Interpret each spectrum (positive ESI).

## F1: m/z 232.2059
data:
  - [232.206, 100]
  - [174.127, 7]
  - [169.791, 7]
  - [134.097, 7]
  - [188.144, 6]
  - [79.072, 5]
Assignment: Composition C16H26N+; not identified further. (p = 0.97). Observed at 8.6 min.
Peak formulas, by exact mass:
- m/z 134.097 C9H12N+ (C7H14 lost)
- m/z 174.127 C12H16N+ (C4H10 lost)
- m/z 188.144 C13H18N+ (C3H8 lost)
- m/z 232.206 precursor
Chance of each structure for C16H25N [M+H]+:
- 2-tert-butyl-8-propan-2-yl-5,6,7,8-tetrahydroquinoline, CC(C)C1CCCc2ccc(C(C)(C)C)nc21, p=0.11
- none of these, p=0.89

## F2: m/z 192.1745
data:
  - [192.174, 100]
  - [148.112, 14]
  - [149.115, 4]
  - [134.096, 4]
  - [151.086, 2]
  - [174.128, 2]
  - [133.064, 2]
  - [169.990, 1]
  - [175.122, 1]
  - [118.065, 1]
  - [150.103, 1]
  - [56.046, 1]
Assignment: Composition C13H22N+; not identified further. (p = 1.00). Observed at 8.8 min.
Peak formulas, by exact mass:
- m/z 134.096 C9H12N+ (C4H10 lost)
- m/z 148.112 C10H14N+ (C3H8 lost)
- m/z 192.174 precursor

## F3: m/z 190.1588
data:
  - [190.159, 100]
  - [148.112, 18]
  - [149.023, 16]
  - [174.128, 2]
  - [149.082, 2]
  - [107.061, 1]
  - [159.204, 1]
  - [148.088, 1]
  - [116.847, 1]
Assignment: Composition C13H20N+; not identified further. (p = 1.00). Observed at 8.8 min.
Peak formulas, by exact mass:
- m/z 148.112 C10H14N+ (C3H6 lost)
- m/z 174.128 C12H16N+ (CH4 lost)
- m/z 190.159 precursor
Chance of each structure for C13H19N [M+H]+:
- 3,3-dimethyl-6-propan-2-yl-1,2-dihydroindole, CC(C)c1ccc2c(c1)NCC2(C)C, p=0.04
- 2-methyl-8-propan-2-yl-1,2,3,4-tetrahydroquinoline, CC1CCc2cccc(C(C)C)c2N1, p=0.04
- 3,3-dimethyl-7-propan-2-yl-1,2-dihydroindole, CC(C)c1cccc2c1NCC2(C)C, p=0.04
- none of these, p=0.88

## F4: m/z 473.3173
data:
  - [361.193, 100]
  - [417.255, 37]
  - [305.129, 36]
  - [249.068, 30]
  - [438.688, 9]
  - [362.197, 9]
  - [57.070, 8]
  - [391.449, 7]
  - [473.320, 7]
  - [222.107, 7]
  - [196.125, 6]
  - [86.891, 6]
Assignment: C29H46O3P+; most likely C29H45O3P as [M+H]+. No structure assigned. (p = 0.91). Observed at 9.1 min.
Peak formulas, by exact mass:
- m/z 57.070 C4H9+
- m/z 249.068 C13H14O3P+
- m/z 305.129 C17H22O3P+
- m/z 361.193 C21H30O3P+
- m/z 417.255 C25H38O3P+ (C4H8 lost)
- m/z 473.320 precursor
Chance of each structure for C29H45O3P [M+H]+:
- CC(C)(C)c1ccc(OP(C)(=O)Oc2ccc(C(C)(C)C)cc2C(C)(C)C)c(C(C)(C)C)c1, p=0.25
- bis(2,4-ditert-butylphenyl) methyl phosphite, COP(Oc1ccc(C(C)(C)C)cc1C(C)(C)C)Oc1ccc(C(C)(C)C)cc1C(C)(C)C, p=0.14
- Cc1cc(C(C)(C)C)c(OP(O)Oc2ccc(C(C)(C)C)cc2C(C)(C)C)c(C(C)(C)C)c1, p=0.11
- none of these, p=0.50

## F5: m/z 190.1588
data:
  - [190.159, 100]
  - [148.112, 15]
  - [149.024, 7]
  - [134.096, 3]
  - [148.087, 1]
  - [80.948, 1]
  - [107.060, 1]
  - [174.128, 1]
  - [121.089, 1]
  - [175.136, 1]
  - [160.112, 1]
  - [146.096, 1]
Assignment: Composition C13H20N+; not identified further. (p = 1.00). Observed at 9.2 min.
Peak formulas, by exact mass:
- m/z 134.096 C9H12N+ (C4H8 lost)
- m/z 146.096 C10H12N+ (C3H8 lost)
- m/z 148.112 C10H14N+ (C3H6 lost)
- m/z 160.112 C11H14N+ (C2H6 lost)
- m/z 174.128 C12H16N+ (CH4 lost)
- m/z 190.159 precursor

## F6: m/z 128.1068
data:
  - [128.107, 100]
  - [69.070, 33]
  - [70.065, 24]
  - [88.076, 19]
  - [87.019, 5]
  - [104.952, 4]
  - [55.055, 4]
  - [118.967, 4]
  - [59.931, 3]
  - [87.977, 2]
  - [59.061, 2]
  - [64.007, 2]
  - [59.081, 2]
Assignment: Composition C7H14NO+; not identified further. (p = 0.99). Observed at 9.2 min.
Peak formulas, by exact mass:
- m/z 55.055 C4H7+ (C3H7NO lost)
- m/z 69.070 C5H9+ (C2H5NO lost)
- m/z 70.065 C4H8N+ (C3H6O lost)
- m/z 88.076 C4H10NO+ (C3H4 lost)
- m/z 128.107 precursor
Chance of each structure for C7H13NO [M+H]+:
- 1-acetylpiperidine, CC(=O)N1CCCCC1, p=0.13
- none of these, p=0.87

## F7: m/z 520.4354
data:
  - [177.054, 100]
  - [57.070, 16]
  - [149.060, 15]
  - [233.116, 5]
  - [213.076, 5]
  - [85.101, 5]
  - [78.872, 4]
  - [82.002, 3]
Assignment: C32H58NO4+; most likely C32H54O4 as [M+NH4]+. No structure assigned. (p = 0.99). Observed at 10.0 min.
Peak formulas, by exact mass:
- m/z 57.070 C4H9+
- m/z 85.101 C6H13+
- m/z 149.060 C9H9O2+
- m/z 177.054 C10H9O3+

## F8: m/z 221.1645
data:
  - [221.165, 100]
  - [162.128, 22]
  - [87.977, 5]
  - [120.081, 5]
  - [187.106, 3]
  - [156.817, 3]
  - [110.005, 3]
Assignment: Composition C13H21N2O+; not identified further. (p = 0.96). Observed at 11.7 min.
Peak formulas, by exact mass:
- m/z 120.081 C8H10N+
- m/z 162.128 C11H16N+ (C2H5NO lost)
- m/z 221.165 precursor

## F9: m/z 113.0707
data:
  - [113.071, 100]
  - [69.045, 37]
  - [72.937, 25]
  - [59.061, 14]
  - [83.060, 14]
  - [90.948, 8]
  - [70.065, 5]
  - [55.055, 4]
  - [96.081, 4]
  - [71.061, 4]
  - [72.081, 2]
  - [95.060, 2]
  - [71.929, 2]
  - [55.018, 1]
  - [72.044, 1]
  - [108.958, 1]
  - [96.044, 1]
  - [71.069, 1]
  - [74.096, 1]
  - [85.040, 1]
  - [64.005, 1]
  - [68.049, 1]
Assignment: C5H9N2O+; most likely C5H8N2O as [M+H]+. No structure assigned. (p = 0.90). Observed at 11.8 min.
Peak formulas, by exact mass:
- m/z 55.018 C3H3O+ (C2H6N2 lost)
- m/z 55.055 C4H7+ (CH2N2O lost)
- m/z 59.061 C2H7N2+ (C3H2O lost)
- m/z 69.045 C3H5N2+ (C2H4O lost)
- m/z 70.065 C4H8N+ (HNCO lost)
- m/z 71.061 C3H7N2+ (C2H2O lost)
- m/z 83.060 C4H7N2+ (CH2O lost)
- m/z 95.060 C5H7N2+ (H2O lost)
- m/z 113.071 precursor
Chance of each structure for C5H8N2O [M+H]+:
- OCCn1ccnc1, p=0.18
- none of these, p=0.82

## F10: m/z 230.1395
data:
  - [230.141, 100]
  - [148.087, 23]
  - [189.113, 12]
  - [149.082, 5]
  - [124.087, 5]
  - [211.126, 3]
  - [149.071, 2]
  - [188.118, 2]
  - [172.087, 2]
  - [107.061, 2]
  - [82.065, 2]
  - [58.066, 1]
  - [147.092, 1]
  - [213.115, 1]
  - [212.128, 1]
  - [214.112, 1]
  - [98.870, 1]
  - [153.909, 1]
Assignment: Composition C12H16N5+; not identified further. (p = 1.00). Observed at 11.8 min.
Peak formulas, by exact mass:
- m/z 58.066 C3H8N+
- m/z 82.065 C5H8N+
- m/z 107.061 C6H7N2+
- m/z 124.087 C6H10N3+
- m/z 147.092 C9H11N2+ (C3H5N3 lost)
- m/z 148.087 C8H10N3+ (C4H6N2 lost)
- m/z 149.082 C7H9N4+ (C5H7N lost)
- m/z 172.087 C10H10N3+ (C2H6N2 lost)
- m/z 188.118 C11H14N3+ (CH2N2 lost)
- m/z 189.113 C10H13N4+ (C2H3N lost)
- m/z 230.141 precursor

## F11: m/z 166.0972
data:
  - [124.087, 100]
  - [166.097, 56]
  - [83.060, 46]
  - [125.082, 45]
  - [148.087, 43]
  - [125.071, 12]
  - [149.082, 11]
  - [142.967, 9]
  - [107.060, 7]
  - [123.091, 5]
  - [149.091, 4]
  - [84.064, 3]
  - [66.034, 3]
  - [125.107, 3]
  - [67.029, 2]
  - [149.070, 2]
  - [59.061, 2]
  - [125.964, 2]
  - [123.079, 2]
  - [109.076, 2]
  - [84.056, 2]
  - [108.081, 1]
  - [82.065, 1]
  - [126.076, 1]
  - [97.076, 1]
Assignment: C8H12N3O+; most likely C8H11N3O as [M+H]+. No structure assigned. (p = 0.98). Observed at 11.8 min.
Peak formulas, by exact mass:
- m/z 83.060 C4H7N2+ (C4H5NO lost)
- m/z 107.060 C6H7N2+ (C2H5NO lost)
- m/z 123.091 C7H11N2+ (HNCO lost)
- m/z 124.087 C6H10N3+ (C2H2O lost)
- m/z 125.071 C6H9N2O+ (C2H3N lost)
- m/z 148.087 C8H10N3+ (H2O lost)
- m/z 166.097 precursor

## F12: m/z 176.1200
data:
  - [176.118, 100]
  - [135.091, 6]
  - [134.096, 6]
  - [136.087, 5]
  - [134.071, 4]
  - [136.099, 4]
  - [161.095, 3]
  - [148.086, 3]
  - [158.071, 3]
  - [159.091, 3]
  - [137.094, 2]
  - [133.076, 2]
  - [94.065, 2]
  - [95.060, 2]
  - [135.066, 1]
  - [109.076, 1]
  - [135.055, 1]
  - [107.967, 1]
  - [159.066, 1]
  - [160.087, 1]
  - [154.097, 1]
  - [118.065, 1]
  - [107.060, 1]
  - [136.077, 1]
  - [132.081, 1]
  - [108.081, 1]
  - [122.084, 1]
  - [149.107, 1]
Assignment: Composition C10H14N3+; not identified further. (p = 0.92). Observed at 11.8 min.
Peak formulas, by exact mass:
- m/z 94.065 C6H8N+ (C4H6N2 lost)
- m/z 95.060 C5H7N2+ (C5H7N lost)
- m/z 107.060 C6H7N2+ (C4H7N lost)
- m/z 108.081 C7H10N+ (C3H4N2 lost)
- m/z 109.076 C6H9N2+ (C4H5N lost)
- m/z 118.065 C8H8N+ (C2H6N2 lost)
- m/z 132.081 C9H10N+ (CH4N2 lost)
- m/z 133.076 C8H9N2+ (C2H5N lost)
- m/z 134.071 C7H8N3+ (C3H6 lost)
- m/z 134.096 C9H12N+ (CH2N2 lost)
- m/z 135.091 C8H11N2+ (C2H3N lost)
- m/z 136.087 C7H10N3+ (C3H4 lost)
- m/z 136.099 C8H12N2+•
- m/z 137.094 C7H11N3+•
- m/z 148.086 C8H10N3+ (C2H4 lost)
- m/z 149.107 C9H13N2+ (HCN lost)
- m/z 159.091 C10H11N2+ (NH3 lost)
- m/z 160.087 C9H10N3+ (CH4 lost)
- m/z 161.095 C9H11N3+•
- m/z 176.118 precursor

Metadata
Organism or sample type: Rattus
Acquired on: Q Exactive
Preparation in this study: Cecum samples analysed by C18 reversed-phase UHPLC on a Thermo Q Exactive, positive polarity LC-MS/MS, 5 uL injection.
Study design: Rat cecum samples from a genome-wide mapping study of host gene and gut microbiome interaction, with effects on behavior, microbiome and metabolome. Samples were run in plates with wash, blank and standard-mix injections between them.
Material: cecum
Method: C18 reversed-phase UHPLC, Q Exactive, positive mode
Study: SEED - Rat Cecum
Keywords: SEED, CMI, rat, cecum
